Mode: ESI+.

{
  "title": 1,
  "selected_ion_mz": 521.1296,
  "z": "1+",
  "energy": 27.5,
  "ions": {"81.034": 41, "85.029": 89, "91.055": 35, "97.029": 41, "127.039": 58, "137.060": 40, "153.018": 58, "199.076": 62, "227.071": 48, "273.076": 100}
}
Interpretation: Ion formula probably C24H25O13+. Estimated probability 0.85.
Structure candidates for C24H24O13 [M+H]+, most likely first: 0.05 O=C(O)CC(=O)OCC1OC(Oc2cc(O)c3c(c2)OC(c2ccc(O)cc2)CC3=O)C(O)C(O)C1O; 0.04 O=C(O)CC(=O)OCC1OC(OC2=C(c3ccc(O)cc3)OC3C=C(O)C=C(O)C3=C2)C(O)C(O)C1O; 0.04 O=C(O)CC(=O)OCC1OC(OC2=Cc3c(O)cc(O)cc3OC2c2ccc(O)cc2)C(O)C(O)C1O; 0.87 not listed
Peaks: 81.034 C5H5O+; 85.029 C4H5O2+; 91.055 C7H7+; 97.029 C5H5O2+; 127.039 C6H7O3+; 137.060 C8H9O2+; 153.018 C7H5O4+; 199.076 C13H11O2+; 227.071 C14H11O3+; 273.076 C15H13O5+

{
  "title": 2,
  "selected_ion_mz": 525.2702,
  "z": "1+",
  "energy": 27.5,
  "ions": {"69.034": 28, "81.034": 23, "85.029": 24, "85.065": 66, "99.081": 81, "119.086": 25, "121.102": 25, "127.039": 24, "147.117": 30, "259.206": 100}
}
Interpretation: Ion formula C27H41O10+; adduct and structure open. Estimated probability 0.96.
Peaks: 69.034 C4H5O+; 81.034 C5H5O+; 85.029 C4H5O2+; 85.065 C5H9O+; 99.081 C6H11O+; 119.086 C9H11+; 121.102 C9H13+; 127.039 C6H7O3+; 147.117 C11H15+; 259.206 C18H27O+

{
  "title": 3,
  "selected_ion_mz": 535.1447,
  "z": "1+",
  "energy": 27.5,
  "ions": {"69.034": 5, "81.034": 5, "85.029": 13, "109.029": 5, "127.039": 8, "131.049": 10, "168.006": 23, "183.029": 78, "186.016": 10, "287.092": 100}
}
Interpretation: Ion formula C25H27O13+; adduct and structure open. Class: Flavonoids. Estimated probability 1.00.
Peaks: 69.034 C4H5O+; 81.034 C5H5O+; 85.029 C4H5O2+; 109.029 C6H5O2+; 127.039 C6H7O3+; 131.049 C9H7O+; 168.006 C7H4O5+•; 183.029 C8H7O5+; 186.016 C7H6O6+•; 287.092 C16H15O5+

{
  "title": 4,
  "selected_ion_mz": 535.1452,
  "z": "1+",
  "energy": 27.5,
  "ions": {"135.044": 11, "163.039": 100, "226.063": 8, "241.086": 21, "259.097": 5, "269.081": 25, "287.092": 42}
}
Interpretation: Ion formula C25H27O13+; adduct and structure open. Estimated probability 0.99.
Peaks: 135.044 C8H7O2+; 163.039 C9H7O3+; 241.086 C15H13O3+; 259.097 C15H15O4+; 269.081 C16H13O4+; 287.092 C16H15O5+

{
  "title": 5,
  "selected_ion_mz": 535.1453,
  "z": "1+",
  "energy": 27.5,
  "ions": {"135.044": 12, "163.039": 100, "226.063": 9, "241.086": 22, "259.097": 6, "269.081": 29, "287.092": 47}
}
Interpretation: Ion formula C25H27O13+; adduct and structure open. Estimated probability 0.99.
Peaks: 135.044 C8H7O2+; 163.039 C9H7O3+; 241.086 C15H13O3+; 259.097 C15H15O4+; 269.081 C16H13O4+; 287.092 C16H15O5+

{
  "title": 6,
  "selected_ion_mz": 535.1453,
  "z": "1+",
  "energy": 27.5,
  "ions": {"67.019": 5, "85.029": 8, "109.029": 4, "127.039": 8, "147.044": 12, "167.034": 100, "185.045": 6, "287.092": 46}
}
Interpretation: Ion formula C25H27O13+; adduct and structure open. Class: Flavonoids. Estimated probability 1.00.
Peaks: 67.019 C4H3O+; 85.029 C4H5O2+; 109.029 C6H5O2+; 127.039 C6H7O3+; 147.044 C9H7O2+; 167.034 C8H7O4+; 185.045 C8H9O5+; 287.092 C16H15O5+

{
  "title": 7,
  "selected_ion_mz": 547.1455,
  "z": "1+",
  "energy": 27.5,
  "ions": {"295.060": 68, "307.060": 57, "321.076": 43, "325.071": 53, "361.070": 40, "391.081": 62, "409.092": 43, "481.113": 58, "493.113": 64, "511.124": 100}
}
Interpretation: Ion formula C26H27O13+; adduct and structure open. Class: Flavonoids. Estimated probability 1.00.
Structure candidates for C26H28O14 [M+H-H2O]+, most likely first: 0.15 Schaftoside, O=c1cc(-c2ccc(O)cc2)oc2c(C3OCC(O)C(O)C3O)c(O)c(C3OC(CO)C(O)C(O)C3O)c(O)c12; 0.06 Isoschaftoside, O=c1cc(-c2ccc(O)cc2)oc2c(C3OC(CO)C(O)C(O)C3O)c(O)c(C3OCC(O)C(O)C3O)c(O)c12; 0.04 Apigenin 6-C-glucoside 8-C-arabinoside, O=c1cc(-c2ccc(O)cc2)oc2c(C3OC(CO)C(O)C3O)c(O)c(C3OC(CO)C(O)C(O)C3O)c(O)c12; 0.75 not listed
Peaks: 295.060 C17H11O5+; 307.060 C18H11O5+; 321.076 C19H13O5+; 325.071 C18H13O6+; 409.092 C22H17O8+; 481.113 C25H21O10+ (CH6O3 lost); 493.113 C26H21O10+ (3 H2O lost); 511.124 C26H23O11+ (2 H2O lost)

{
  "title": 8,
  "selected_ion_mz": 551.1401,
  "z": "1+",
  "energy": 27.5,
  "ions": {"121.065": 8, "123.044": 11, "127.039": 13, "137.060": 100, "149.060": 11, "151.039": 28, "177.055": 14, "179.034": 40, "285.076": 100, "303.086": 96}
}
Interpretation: Likely formula C25H26O14 ([M+H]+, ion C25H27O14+). Estimated probability 0.94.
Peaks: 121.065 C8H9O+; 123.044 C7H7O2+; 127.039 C6H7O3+; 137.060 C8H9O2+; 149.060 C9H9O2+; 151.039 C8H7O3+; 177.055 C10H9O3+; 179.034 C9H7O4+; 285.076 C16H13O5+; 303.086 C16H15O6+

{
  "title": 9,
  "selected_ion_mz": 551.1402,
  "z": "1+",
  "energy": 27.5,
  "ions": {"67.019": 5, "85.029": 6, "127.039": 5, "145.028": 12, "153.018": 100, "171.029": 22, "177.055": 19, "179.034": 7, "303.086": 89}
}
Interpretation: Likely formula C25H26O14 ([M+H]+, ion C25H27O14+). Class: Flavonoids. Estimated probability 0.97.
Structure candidates for C25H26O14 [M+H]+, most likely first: 0.19 COc1ccc(C2CC(=O)c3c(O)cc(OC4OC(COC(=O)CC(=O)O)C(O)C(O)C4O)cc3O2)cc1O (in silico); 0.81 not listed
Peaks: 67.019 C4H3O+; 85.029 C4H5O2+; 127.039 C6H7O3+; 145.028 C9H5O2+; 153.018 C7H5O4+; 171.029 C7H7O5+; 177.055 C10H9O3+; 179.034 C9H7O4+; 303.086 C16H15O6+

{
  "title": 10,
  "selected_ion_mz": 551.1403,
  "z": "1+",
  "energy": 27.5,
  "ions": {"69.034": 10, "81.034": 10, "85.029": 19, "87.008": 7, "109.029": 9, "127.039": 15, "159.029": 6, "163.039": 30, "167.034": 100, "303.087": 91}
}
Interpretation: Likely formula C25H26O14 ([M+H]+, ion C25H27O14+). Class: Flavonoids. Estimated probability 1.00.
Peaks: 69.034 C4H5O+; 81.034 C5H5O+; 85.029 C4H5O2+; 87.008 C3H3O3+; 109.029 C6H5O2+; 127.039 C6H7O3+; 159.029 C6H7O5+; 163.039 C9H7O3+; 167.034 C8H7O4+; 303.087 C16H15O6+

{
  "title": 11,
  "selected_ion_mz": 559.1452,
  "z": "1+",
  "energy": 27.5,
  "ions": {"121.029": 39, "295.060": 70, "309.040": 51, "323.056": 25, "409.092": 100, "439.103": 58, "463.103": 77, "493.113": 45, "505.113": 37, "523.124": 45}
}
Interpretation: Level 4: C27H26O13 | [M+H]+.
Peaks: 121.029 C7H5O2+; 295.060 C17H11O5+; 309.040 C17H9O6+; 323.056 C18H11O6+; 409.092 C22H17O8+; 439.103 C23H19O9+; 463.103 C25H19O9+ (C2H8O4 lost); 493.113 C26H21O10+ (CH6O3 lost); 505.113 C27H21O10+ (3 H2O lost); 523.124 C27H23O11+ (2 H2O lost)

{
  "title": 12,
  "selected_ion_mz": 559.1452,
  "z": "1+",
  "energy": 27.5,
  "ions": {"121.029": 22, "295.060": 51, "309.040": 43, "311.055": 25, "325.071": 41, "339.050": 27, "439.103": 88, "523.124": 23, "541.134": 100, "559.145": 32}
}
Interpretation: Ion formula probably C27H27O13+. Estimated probability 0.81.
Peaks: 121.029 C7H5O2+; 295.060 C17H11O5+; 309.040 C17H9O6+; 311.055 C17H11O6+; 325.071 C18H13O6+; 339.050 C18H11O7+; 439.103 C23H19O9+; 523.124 C27H23O11+ (2 H2O lost); 541.134 C27H25O12+ (H2O lost); 559.145 C27H27O13+ precursor

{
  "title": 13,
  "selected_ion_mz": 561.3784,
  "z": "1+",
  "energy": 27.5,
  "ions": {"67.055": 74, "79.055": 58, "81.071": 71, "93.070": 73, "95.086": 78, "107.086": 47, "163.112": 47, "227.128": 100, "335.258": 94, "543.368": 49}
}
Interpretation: Ion formula C33H53O7+; adduct and structure open. Estimated probability 0.96.
Peaks: 67.055 C5H7+; 79.055 C6H7+; 81.071 C6H9+; 93.070 C7H9+; 95.086 C7H11+; 107.086 C8H11+; 163.112 C11H15O+; 227.128 C12H19O4+; 335.258 C21H35O3+; 543.368 C33H51O6+ (H2O lost)

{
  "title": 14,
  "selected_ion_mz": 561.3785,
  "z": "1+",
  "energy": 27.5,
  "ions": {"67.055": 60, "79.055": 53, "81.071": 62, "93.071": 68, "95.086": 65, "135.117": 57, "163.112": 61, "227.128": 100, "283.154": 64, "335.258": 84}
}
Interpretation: Ion formula C33H53O7+; adduct and structure open. Estimated probability 0.96.
Peaks: 67.055 C5H7+; 79.055 C6H7+; 81.071 C6H9+; 93.071 C7H9+; 95.086 C7H11+; 135.117 C10H15+; 163.112 C11H15O+; 227.128 C12H19O4+; 283.154 C15H23O5+; 335.258 C21H35O3+

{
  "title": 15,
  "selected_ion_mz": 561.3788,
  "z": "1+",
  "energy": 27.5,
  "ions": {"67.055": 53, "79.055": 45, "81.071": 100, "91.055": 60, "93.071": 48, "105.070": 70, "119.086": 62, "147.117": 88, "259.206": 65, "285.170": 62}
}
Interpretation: Ion formula C33H53O7+; adduct and structure open. Estimated probability 0.98.
Peaks: 67.055 C5H7+; 79.055 C6H7+; 81.071 C6H9+; 91.055 C7H7+; 93.071 C7H9+; 105.070 C8H9+; 119.086 C9H11+; 147.117 C11H15+; 259.206 C18H27O+; 285.170 C15H25O5+

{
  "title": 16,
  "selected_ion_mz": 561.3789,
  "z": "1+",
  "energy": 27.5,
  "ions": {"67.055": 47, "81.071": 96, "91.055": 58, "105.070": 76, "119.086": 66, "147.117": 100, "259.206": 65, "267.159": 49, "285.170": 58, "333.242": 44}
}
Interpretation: Ion formula C33H53O7+; adduct and structure open. Estimated probability 0.98.
Peaks: 67.055 C5H7+; 81.071 C6H9+; 91.055 C7H7+; 105.070 C8H9+; 119.086 C9H11+; 147.117 C11H15+; 259.206 C18H27O+; 267.159 C15H23O4+; 285.170 C15H25O5+; 333.242 C21H33O3+

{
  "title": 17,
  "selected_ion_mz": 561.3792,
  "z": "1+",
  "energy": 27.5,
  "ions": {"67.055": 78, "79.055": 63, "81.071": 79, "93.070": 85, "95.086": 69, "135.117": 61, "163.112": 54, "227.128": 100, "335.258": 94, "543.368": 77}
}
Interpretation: Ion formula C33H53O7+; adduct and structure open. Estimated probability 0.96.
Peaks: 67.055 C5H7+; 79.055 C6H7+; 81.071 C6H9+; 93.070 C7H9+; 95.086 C7H11+; 135.117 C10H15+; 163.112 C11H15O+; 227.128 C12H19O4+; 335.258 C21H35O3+; 543.368 C33H51O6+ (H2O lost)

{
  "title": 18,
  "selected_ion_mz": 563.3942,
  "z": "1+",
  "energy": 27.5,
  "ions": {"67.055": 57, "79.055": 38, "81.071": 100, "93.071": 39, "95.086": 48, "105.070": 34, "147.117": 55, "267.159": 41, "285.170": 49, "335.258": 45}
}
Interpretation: Ion formula C33H55O7+; adduct and structure open. Estimated probability 0.98.
Peaks: 67.055 C5H7+; 79.055 C6H7+; 81.071 C6H9+; 93.071 C7H9+; 95.086 C7H11+; 105.070 C8H9+; 147.117 C11H15+; 267.159 C15H23O4+; 285.170 C15H25O5+; 335.258 C21H35O3+

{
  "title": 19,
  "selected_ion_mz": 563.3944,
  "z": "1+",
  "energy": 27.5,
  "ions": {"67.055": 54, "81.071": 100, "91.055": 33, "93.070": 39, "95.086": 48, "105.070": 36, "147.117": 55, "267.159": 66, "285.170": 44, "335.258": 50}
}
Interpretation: Ion formula C33H55O7+; adduct and structure open. Estimated probability 0.98.
Peaks: 67.055 C5H7+; 81.071 C6H9+; 91.055 C7H7+; 93.070 C7H9+; 95.086 C7H11+; 105.070 C8H9+; 147.117 C11H15+; 267.159 C15H23O4+; 285.170 C15H25O5+; 335.258 C21H35O3+

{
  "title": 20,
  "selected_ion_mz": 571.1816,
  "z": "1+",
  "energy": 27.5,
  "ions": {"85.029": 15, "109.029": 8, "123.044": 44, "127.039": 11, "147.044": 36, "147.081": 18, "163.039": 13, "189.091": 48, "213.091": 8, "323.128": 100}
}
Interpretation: Likely formula C29H30O12 ([M+H]+, ion C29H31O12+). Class: Isoflavonoids. Estimated probability 0.94.
Peaks: 85.029 C4H5O2+; 109.029 C6H5O2+; 123.044 C7H7O2+; 127.039 C6H7O3+; 147.044 C9H7O2+; 147.081 C10H11O+; 163.039 C9H7O3+; 189.091 C12H13O2+; 213.091 C14H13O2+; 323.128 C20H19O4+

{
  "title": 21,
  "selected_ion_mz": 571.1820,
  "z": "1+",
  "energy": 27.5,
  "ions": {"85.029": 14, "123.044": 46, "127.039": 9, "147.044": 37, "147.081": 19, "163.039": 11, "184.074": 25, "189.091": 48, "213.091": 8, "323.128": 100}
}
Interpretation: Likely formula C29H30O12 ([M+H]+, ion C29H31O12+). Class: Isoflavonoids. Estimated probability 0.94.
Peaks: 85.029 C4H5O2+; 123.044 C7H7O2+; 127.039 C6H7O3+; 147.044 C9H7O2+; 147.081 C10H11O+; 163.039 C9H7O3+; 184.074 C9H12O4+•; 189.091 C12H13O2+; 213.091 C14H13O2+; 323.128 C20H19O4+

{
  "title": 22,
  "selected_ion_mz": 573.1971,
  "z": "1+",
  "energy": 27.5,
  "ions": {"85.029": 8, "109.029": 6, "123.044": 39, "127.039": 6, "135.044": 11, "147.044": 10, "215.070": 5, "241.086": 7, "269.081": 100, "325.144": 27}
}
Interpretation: Likely formula C29H32O12 ([M+H]+, ion C29H33O12+). Class: Isoflavonoids. Estimated probability 0.95.
Peaks: 85.029 C4H5O2+; 109.029 C6H5O2+; 123.044 C7H7O2+; 127.039 C6H7O3+; 135.044 C8H7O2+; 147.044 C9H7O2+; 215.070 C13H11O3+; 241.086 C15H13O3+; 269.081 C16H13O4+; 325.144 C20H21O4+

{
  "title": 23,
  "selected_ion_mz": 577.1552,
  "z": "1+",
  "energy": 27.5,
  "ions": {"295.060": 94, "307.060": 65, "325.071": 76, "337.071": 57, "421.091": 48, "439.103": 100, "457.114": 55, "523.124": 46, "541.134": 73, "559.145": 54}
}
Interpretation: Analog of Vicenin 2 (O=c1cc(-c2ccc(O)cc2)oc2c(C3OC(CO)C(O)C(O)C3O)c(O)c(C3OC(CO)C(O)C(O)C3O)c(O)c12); mass difference -18.0106, -H2O. Ion formula C27H29O14+. Suggests water lost: an anhydro form, or an in-source dehydration ion of the same compound. Treat the relationship as a lead only.
Peaks: 295.060 C17H11O5+; 307.060 C18H11O5+; 325.071 C18H13O6+; 337.071 C19H13O6+; 439.103 C23H19O9+; 457.114 C23H21O10+; 523.124 C27H23O11+ (3 H2O lost); 541.134 C27H25O12+ (2 H2O lost); 559.145 C27H27O13+ (H2O lost)

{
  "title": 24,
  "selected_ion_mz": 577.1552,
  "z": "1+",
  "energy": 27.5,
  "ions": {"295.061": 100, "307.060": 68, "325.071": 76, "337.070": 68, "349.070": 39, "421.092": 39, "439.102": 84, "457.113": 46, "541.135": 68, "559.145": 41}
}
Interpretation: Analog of Vicenin 2 (O=c1cc(-c2ccc(O)cc2)oc2c(C3OC(CO)C(O)C(O)C3O)c(O)c(C3OC(CO)C(O)C(O)C3O)c(O)c12); mass difference -18.0106, -H2O. Ion formula C27H29O14+. Suggests water lost: an anhydro form, or an in-source dehydration ion of the same compound. The link is tentative.
Peaks: 295.061 C17H11O5+; 307.060 C18H11O5+; 325.071 C18H13O6+; 337.070 C19H13O6+; 349.070 C20H13O6+; 439.102 C23H19O9+; 457.113 C23H21O10+; 541.135 C27H25O12+ (2 H2O lost); 559.145 C27H27O13+ (H2O lost)

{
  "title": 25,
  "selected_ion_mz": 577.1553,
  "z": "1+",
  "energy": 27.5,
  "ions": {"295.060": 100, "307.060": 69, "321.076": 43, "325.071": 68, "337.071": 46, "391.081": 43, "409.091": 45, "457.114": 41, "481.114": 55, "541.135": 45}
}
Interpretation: Level 3: related to the [M+H]+ ion of Vicenin 2, O=c1cc(-c2ccc(O)cc2)oc2c(C3OC(CO)C(O)C(O)C3O)c(O)c(C3OC(CO)C(O)C(O)C3O)c(O)c12, with -H2O (-18.0106 Da). Ion formula C27H29O14+. Suggests water lost: an anhydro form, or an in-source dehydration ion of the same compound. The scaffold is a hypothesis.
Peaks: 295.060 C17H11O5+; 307.060 C18H11O5+; 321.076 C19H13O5+; 325.071 C18H13O6+; 337.071 C19H13O6+; 409.091 C22H17O8+; 457.114 C23H21O10+; 481.114 C25H21O10+ (C2H8O4 lost); 541.135 C27H25O12+ (2 H2O lost)

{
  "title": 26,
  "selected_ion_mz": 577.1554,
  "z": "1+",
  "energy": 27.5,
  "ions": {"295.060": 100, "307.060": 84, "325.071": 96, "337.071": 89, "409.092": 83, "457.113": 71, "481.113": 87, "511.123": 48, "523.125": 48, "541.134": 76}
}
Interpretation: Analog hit: Vicenin 2 | O=c1cc(-c2ccc(O)cc2)oc2c(C3OC(CO)C(O)C(O)C3O)c(O)c(C3OC(CO)C(O)C(O)C3O)c(O)c12 | [M+H]+ | delta -18.0106 | -H2O. Ion formula C27H29O14+. Suggests water lost: an anhydro form, or an in-source dehydration ion of the same compound. The formula is firmer than the structure.
Peaks: 295.060 C17H11O5+; 307.060 C18H11O5+; 325.071 C18H13O6+; 337.071 C19H13O6+; 409.092 C22H17O8+; 457.113 C23H21O10+; 481.113 C25H21O10+ (C2H8O4 lost); 511.123 C26H23O11+ (CH6O3 lost); 523.125 C27H23O11+ (3 H2O lost); 541.134 C27H25O12+ (2 H2O lost)

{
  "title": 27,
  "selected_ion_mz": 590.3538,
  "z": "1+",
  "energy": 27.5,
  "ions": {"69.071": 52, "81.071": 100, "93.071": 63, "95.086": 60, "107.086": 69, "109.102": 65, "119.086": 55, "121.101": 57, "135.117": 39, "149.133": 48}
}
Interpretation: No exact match. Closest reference: a known compound, C=C1C(OC2OC(CO)C(O)C(O)C2O)CC2C(C)(C)C(O)CCC2(C)C1CCC(C)=CCOC(=O)CC(=O)O ([M+NH4]+ 588.3378), shifted by +2.0157 (+H2). That gives C29H48O11 ([M+NH4]+). Treat the relationship as a lead only.
Peaks: 69.071 C5H9+; 81.071 C6H9+; 93.071 C7H9+; 95.086 C7H11+; 107.086 C8H11+; 109.102 C8H13+; 119.086 C9H11+; 121.101 C9H13+; 135.117 C10H15+; 149.133 C11H17+

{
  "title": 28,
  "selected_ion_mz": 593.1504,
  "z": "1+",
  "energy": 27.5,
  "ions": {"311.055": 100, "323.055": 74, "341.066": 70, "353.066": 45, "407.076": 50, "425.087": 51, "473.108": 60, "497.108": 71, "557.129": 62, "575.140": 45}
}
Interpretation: Likely formula C27H28O15 ([M+H]+, ion C27H29O15+). Class: Flavonoids. Estimated probability 0.98.
Peaks: 311.055 C17H11O6+; 323.055 C18H11O6+; 341.066 C18H13O7+; 353.066 C19H13O7+; 425.087 C22H17O9+; 473.108 C23H21O11+; 497.108 C25H21O11+ (C2H8O4 lost); 557.129 C27H25O13+ (2 H2O lost); 575.140 C27H27O14+ (H2O lost)

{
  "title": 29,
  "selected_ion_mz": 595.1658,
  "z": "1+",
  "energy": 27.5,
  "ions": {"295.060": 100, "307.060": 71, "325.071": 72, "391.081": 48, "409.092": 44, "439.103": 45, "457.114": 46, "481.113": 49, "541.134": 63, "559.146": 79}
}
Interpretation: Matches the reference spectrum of Vicenin 2. Formula C27H30O15, ion [M+H]+, structure O=c1cc(-c2ccc(O)cc2)oc2c(C3OC(CO)C(O)C(O)C3O)c(O)c(C3OC(CO)C(O)C(O)C3O)c(O)c12. Could also be 5,7-dihydroxy-3-(4-hydroxyphenyl)-6,8-bis[3,4,5-trihydroxy-6-(hydroxymethyl)oxan-2-yl]chromen-4-one (O=c1c(-c2ccc(O)cc2)coc2c(C3OC(CO)C(O)C(O)C3O)c(O)c(C3OC(CO)C(O)C(O)C3O)c(O)c12). Compound class: Phenylpropanoids and polyketides / Flavonoids.
Peaks: 295.060 C17H11O5+; 307.060 C18H11O5+; 325.071 C18H13O6+; 457.114 C23H21O10+; 481.113 C25H21O10+; 541.134 C27H25O12+ (3 H2O lost); 559.146 C27H27O13+ (2 H2O lost)

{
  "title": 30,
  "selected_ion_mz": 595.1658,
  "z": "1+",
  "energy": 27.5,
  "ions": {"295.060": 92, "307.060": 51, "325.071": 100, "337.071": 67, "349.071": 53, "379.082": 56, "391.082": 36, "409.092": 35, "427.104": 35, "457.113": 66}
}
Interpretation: Putatively Vicenin 2 (C27H30O15, [M+H]+): Oc1c(C2OC(CO)C(O)C(O)C2O)c(O)c(C2OC(CO)C(O)C(O)C2O)c2oc(-c3ccc(O)cc3)cc(=O)c12 Alternative with the same formula: 5,7-dihydroxy-3-(4-hydroxyphenyl)-6,8-bis[3,4,5-trihydroxy-6-(hydroxymethyl)oxan-2-yl]chromen-4-one (O=c1c(-c2ccc(O)cc2)coc2c(C3OC(CO)C(O)C(O)C3O)c(O)c(C3OC(CO)C(O)C(O)C3O)c(O)c12). Class: Phenylpropanoids and polyketides / Flavonoids.
Peaks: 295.060 C17H11O5+; 307.060 C18H11O5+; 325.071 C18H13O6+; 337.071 C19H13O6+; 427.104 C22H19O9+; 457.113 C23H21O10+

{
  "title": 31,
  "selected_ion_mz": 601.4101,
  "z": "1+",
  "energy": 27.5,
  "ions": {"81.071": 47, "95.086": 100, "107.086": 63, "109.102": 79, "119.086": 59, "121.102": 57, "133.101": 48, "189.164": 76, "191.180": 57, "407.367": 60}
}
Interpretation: Ion formula C36H57O7+; adduct and structure open. Estimated probability 0.99.
Peaks: 81.071 C6H9+; 95.086 C7H11+; 107.086 C8H11+; 109.102 C8H13+; 119.086 C9H11+; 121.102 C9H13+; 133.101 C10H13+; 189.164 C14H21+; 191.180 C14H23+; 407.367 C30H47+

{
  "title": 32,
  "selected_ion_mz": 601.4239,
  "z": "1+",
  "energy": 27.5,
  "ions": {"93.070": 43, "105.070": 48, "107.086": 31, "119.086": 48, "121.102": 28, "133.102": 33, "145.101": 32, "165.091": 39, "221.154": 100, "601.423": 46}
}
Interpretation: Ion formula C40H57O4+; adduct and structure open. Estimated probability 0.99.
Peaks: 93.070 C7H9+; 105.070 C8H9+; 107.086 C8H11+; 119.086 C9H11+; 121.102 C9H13+; 133.102 C10H13+; 145.101 C11H13+; 165.091 C10H13O2+; 221.154 C14H21O2+; 601.423 C40H57O4+ precursor

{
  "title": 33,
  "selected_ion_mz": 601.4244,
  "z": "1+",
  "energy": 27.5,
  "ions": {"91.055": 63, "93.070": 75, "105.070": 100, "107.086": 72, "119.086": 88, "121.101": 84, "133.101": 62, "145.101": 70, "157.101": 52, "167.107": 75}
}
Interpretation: Ion formula C40H57O4+; adduct and structure open. Class: Prenol lipids. Estimated probability 0.99.
Peaks: 91.055 C7H7+; 93.070 C7H9+; 105.070 C8H9+; 107.086 C8H11+; 119.086 C9H11+; 121.101 C9H13+; 133.101 C10H13+; 145.101 C11H13+; 157.101 C12H13+; 167.107 C10H15O2+

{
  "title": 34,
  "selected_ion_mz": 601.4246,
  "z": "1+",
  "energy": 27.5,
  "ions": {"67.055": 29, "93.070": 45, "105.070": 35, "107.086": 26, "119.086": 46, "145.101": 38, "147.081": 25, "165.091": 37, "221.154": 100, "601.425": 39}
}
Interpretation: Ion formula C40H57O4+; adduct and structure open. Class: Prenol lipids. Estimated probability 0.98.
Peaks: 67.055 C5H7+; 93.070 C7H9+; 105.070 C8H9+; 107.086 C8H11+; 119.086 C9H11+; 145.101 C11H13+; 147.081 C10H11O+; 165.091 C10H13O2+; 221.154 C14H21O2+; 601.425 C40H57O4+ precursor

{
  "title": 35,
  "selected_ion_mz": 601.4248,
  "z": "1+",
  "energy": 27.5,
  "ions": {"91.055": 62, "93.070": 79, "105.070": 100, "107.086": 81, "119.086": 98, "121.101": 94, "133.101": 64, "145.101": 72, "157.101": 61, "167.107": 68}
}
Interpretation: Ion formula C40H57O4+; adduct and structure open. Class: Prenol lipids. Estimated probability 0.99.
Peaks: 91.055 C7H7+; 93.070 C7H9+; 105.070 C8H9+; 107.086 C8H11+; 119.086 C9H11+; 121.101 C9H13+; 133.101 C10H13+; 145.101 C11H13+; 157.101 C12H13+; 167.107 C10H15O2+

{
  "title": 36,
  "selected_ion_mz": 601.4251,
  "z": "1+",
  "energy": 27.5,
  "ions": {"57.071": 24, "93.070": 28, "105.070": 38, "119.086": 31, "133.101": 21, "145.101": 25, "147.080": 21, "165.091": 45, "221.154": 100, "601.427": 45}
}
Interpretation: Ion formula C40H57O4+; adduct and structure open. Class: Prenol lipids. Estimated probability 1.00.
Peaks: 57.071 C4H9+; 93.070 C7H9+; 105.070 C8H9+; 119.086 C9H11+; 133.101 C10H13+; 145.101 C11H13+; 147.080 C10H11O+; 165.091 C10H13O2+; 221.154 C14H21O2+; 601.427 C40H57O4+ precursor

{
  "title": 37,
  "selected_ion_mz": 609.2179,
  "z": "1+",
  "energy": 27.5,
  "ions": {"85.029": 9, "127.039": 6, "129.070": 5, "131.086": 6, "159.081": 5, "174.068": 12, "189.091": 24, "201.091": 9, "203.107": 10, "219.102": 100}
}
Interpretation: Ion formula C29H37O14+; adduct and structure open. Class: Lignan glycosides. Estimated probability 1.00.
Peaks: 85.029 C4H5O2+; 127.039 C6H7O3+; 129.070 C10H9+; 131.086 C10H11+; 159.081 C11H11O+; 174.068 C11H10O2+•; 189.091 C12H13O2+; 201.091 C13H13O2+; 203.107 C13H15O2+; 219.102 C13H15O3+

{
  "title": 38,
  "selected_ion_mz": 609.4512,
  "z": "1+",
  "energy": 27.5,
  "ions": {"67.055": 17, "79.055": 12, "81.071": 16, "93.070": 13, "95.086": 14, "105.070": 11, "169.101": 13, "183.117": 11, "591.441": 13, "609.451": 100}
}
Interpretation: Ion formula C39H61O5+; adduct and structure open. Estimated probability 0.95.
Peaks: 67.055 C5H7+; 79.055 C6H7+; 81.071 C6H9+; 93.070 C7H9+; 95.086 C7H11+; 105.070 C8H9+; 169.101 C13H13+; 183.117 C14H15+; 591.441 C39H59O4+ (H2O lost); 609.451 C39H61O5+ precursor

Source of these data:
Organism listed for the study: Erythrina variegata
Mass spectrometer: Q Exactive
Project: Reference metabolome of Erythrina variegata, several tissues, redundant spectra removed
